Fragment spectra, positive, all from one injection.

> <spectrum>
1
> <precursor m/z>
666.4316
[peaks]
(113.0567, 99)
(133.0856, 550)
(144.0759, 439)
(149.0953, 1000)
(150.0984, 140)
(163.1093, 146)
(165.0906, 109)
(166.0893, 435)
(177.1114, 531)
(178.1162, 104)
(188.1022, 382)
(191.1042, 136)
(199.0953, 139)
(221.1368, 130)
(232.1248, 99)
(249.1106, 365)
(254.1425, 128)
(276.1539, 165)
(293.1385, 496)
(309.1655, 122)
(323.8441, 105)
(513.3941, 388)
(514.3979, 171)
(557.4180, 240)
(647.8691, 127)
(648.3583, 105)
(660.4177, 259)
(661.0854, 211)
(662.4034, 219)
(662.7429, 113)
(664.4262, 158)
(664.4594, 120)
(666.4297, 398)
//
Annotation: No annotation. Observed at 11.9 min.

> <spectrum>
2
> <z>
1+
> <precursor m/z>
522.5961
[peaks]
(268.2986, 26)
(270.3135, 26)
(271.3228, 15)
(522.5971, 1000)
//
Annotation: Ion formula C36H76N+; adduct and structure open. Class: Organonitrogen compounds. Observed at 12.1 min.
Annotated peaks: 268.2986 C18H38N+; 270.3135 C18H40N+; 522.5971 C36H76N+ (precursor)

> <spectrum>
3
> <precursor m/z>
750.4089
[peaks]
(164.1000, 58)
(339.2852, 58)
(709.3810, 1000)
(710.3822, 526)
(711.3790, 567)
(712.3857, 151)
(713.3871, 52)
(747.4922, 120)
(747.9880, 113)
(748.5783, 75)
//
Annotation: Unassigned. Observed at 12.8 min.

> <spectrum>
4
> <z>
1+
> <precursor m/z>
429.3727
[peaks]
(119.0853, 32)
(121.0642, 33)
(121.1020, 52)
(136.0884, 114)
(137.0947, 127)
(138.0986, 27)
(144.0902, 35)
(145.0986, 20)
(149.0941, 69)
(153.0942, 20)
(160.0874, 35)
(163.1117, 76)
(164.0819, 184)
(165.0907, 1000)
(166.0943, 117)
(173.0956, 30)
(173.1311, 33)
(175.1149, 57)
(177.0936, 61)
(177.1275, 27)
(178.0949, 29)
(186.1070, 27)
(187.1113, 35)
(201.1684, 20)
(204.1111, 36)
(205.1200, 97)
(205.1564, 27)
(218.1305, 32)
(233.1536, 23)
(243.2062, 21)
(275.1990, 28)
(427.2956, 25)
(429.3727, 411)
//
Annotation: Ion formula C29H49O2+; adduct and structure open. Observed at 13.1 min.
Annotated peaks: 136.0884 C9H12O+•; 163.1117 C11H15O+; 164.0819 C10H12O2+•; 165.0907 C10H13O2+; 429.3727 C29H49O2+ (precursor)

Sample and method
Organism: Homo sapiens
Mass spectrometer: maXis
Study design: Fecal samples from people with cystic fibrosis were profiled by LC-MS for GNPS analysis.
Material: feces
Clinical group: cystic fibrosis
Dataset: CF Fecal study
MassIVE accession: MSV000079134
